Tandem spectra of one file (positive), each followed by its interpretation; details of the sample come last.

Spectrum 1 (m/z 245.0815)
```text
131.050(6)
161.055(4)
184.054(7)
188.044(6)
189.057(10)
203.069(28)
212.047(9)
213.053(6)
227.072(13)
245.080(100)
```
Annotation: Ion formula C14H13O4+; adduct and structure open. Elutes at 3.9 min.
Peak assignments: m/z 131.050 C9H7O+ | m/z 203.069 C12H11O3+ | m/z 213.053 C13H9O3+ | m/z 227.072 C14H11O3+ | m/z 245.080 C14H13O4+ (precursor)
Candidates for C14H12O4 [M+H]+, with the chance of each: Suberenone, COc1cc2oc(=O)ccc2cc1C=CC(C)=O: 14% | 7-methoxy-3-[(E)-3-oxobut-1-enyl]chromen-2-one, COc1ccc2cc(C=CC(C)=O)c(=O)oc2c1: 12% | 7-methoxy-8-[(E)-3-oxobut-1-enyl]chromen-2-one, COc1ccc2ccc(=O)oc2c1C=CC(C)=O: 6% | not listed: 68%

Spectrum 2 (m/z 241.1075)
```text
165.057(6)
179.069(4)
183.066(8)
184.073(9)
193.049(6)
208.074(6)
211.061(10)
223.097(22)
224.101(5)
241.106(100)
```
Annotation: Best formula C12H16O5 as [M+H]+; not identified further. Elutes at 3.8 min.
Peak assignments: m/z 179.069 C10H11O3+ | m/z 183.066 C9H11O4+ | m/z 193.049 C10H9O4+ | m/z 211.061 C10H11O5+ | m/z 223.097 C12H15O4+ | m/z 241.106 C12H17O5+ (precursor)

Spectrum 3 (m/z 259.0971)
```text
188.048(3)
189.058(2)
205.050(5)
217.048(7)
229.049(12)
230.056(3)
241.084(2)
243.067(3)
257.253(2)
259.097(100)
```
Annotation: Ion formula C15H15O4+; adduct and structure open. Possibly formed in the source. Elutes at 3.3 min.
Peak assignments: m/z 205.050 C11H9O4+ | m/z 217.048 C12H9O4+ | m/z 229.049 C13H9O4+ | m/z 241.084 C15H13O3+ | m/z 243.067 C14H11O4+ | m/z 259.097 C15H15O4+ (precursor)

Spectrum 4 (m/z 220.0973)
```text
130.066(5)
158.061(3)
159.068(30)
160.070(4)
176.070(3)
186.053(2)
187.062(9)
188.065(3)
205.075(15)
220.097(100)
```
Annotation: Ion formula C12H14NO3+; adduct and structure open. Elutes at 3.8 min.
Peak assignments: m/z 130.066 C9H8N+ | m/z 158.061 C10H8NO+ | m/z 176.070 C10H10NO2+ | m/z 220.097 C12H14NO3+ (precursor)

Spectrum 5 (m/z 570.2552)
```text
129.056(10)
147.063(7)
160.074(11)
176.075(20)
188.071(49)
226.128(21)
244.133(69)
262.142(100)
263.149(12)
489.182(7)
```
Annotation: Ion C27H40NO12+, likely [M+H]+ of C27H39NO12; structure open. Elutes at 3.3 min.
Peak assignments: m/z 188.071 C11H10NO2+ | m/z 226.128 C8H20NO6+ | m/z 244.133 C15H18NO2+ | m/z 262.142 C15H20NO3+ | m/z 263.149 C12H23O6+

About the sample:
Source: Citrus sinensis
Instrument: maXis 4G
Preparation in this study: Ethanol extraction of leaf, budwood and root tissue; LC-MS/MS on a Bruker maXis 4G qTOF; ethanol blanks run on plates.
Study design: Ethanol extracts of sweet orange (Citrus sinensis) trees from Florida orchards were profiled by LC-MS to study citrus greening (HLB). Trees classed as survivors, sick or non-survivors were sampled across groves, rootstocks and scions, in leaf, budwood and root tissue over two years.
Genotype: rootstock Swingle
Material: Roots
Strain: Valencia scion
Extract: ethanol
Health: Sick
Setting: orchard grove
Disease rating: 3
Data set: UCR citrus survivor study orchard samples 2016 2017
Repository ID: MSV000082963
